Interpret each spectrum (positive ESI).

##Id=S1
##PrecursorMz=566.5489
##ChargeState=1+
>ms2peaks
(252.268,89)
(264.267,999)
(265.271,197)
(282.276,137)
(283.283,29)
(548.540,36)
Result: Level 3: Cer 18:1;O2/18:0 | C36H71NO3 | [M+H]+. Double-bond positions are not determined. Retention time: 12.1 min.

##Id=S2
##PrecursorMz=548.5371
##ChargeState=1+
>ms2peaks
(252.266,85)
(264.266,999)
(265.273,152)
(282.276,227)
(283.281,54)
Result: ceramide; Cer 18:1;O2/18:0; C36H71NO3; [M+H-H2O]+. Double-bond positions are not determined. Retention time: 12.1 min.

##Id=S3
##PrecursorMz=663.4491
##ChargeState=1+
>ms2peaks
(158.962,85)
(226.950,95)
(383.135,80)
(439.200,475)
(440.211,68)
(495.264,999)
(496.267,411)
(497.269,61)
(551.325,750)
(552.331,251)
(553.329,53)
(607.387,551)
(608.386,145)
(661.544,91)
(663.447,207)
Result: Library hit: Tris(2,4-di-tert-butylphenyl)phosphate; C42H63O4P; [M+H]+; CC(C)(C)c1ccc(OP(=O)(Oc2ccc(C(C)(C)C)cc2C(C)(C)C)Oc2ccc(C(C)(C)C)cc2C(C)(C)C)c(C(C)(C)C)c1. Class: Organic acids and derivatives > Organic phosphoric acids and derivatives. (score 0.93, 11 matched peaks). Retention time: 11.7 min.

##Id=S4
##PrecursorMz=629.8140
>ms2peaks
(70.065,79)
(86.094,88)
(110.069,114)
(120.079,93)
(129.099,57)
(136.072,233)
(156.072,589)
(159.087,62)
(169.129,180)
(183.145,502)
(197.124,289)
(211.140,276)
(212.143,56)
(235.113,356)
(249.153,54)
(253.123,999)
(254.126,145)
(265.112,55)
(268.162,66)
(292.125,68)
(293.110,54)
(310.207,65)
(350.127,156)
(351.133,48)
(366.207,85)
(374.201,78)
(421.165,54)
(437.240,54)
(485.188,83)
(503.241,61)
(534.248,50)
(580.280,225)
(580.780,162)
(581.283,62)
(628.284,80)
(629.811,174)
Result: Not annotated. Retention time: 4.0 min.

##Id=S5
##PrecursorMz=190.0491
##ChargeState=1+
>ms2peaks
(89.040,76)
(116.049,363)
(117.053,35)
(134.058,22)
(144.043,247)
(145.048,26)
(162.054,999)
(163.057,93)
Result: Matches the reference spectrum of Kynurenic acid. Formula C10H7NO3, ion [M+H]+, structure c1(=O)cc(C(=O)O)[nH]c2ccccc12. Belongs to Organoheterocyclic compounds / Quinolines and derivatives. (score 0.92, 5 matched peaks). Retention time: 1.3 min.

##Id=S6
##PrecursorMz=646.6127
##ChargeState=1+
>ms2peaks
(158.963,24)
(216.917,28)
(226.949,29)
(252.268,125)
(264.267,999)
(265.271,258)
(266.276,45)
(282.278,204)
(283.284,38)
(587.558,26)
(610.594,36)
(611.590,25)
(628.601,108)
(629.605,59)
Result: Fragments: 628.601 C42H78NO2+, 282.278 C18H36NO+, 264.267 C18H34N+, 252.268 C17H34N+. ceramide; Cer 18:1;O2/24:2; C42H79NO3; [M+H]+. Double-bond positions are not determined. Retention time: 13.1 min.

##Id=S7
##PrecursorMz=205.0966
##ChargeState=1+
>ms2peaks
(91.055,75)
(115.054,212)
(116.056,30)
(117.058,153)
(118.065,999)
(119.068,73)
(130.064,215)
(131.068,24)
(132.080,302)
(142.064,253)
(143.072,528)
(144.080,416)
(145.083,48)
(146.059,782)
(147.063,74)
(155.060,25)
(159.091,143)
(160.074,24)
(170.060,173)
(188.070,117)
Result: Fragment formulas: 146.059 C9H8NO+, 142.064 C10H8N+, 132.080 C9H10N+, 118.065 C8H8N+. [M+H]+, C11H12N2O2, NC(Cc1c[nH]c2ccccc12)C(=O)O, Tryptophan [level 2] A positional isomer or stereoisomer could give the same spectrum. Compound class: Organoheterocyclic compounds > Indoles and derivatives. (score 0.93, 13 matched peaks). Retention time: 0.9 min.

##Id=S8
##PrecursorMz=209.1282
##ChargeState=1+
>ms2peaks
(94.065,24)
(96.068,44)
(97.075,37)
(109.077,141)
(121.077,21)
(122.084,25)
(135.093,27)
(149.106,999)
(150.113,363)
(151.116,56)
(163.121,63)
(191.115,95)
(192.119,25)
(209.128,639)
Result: The ion is C11H17N2O2+. Retention time: 0.6 min.

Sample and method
Source given for the study: food metagenome
MS platform: maXis
Extract: ethanol
Method: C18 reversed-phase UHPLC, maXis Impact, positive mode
Material: turkey
Title: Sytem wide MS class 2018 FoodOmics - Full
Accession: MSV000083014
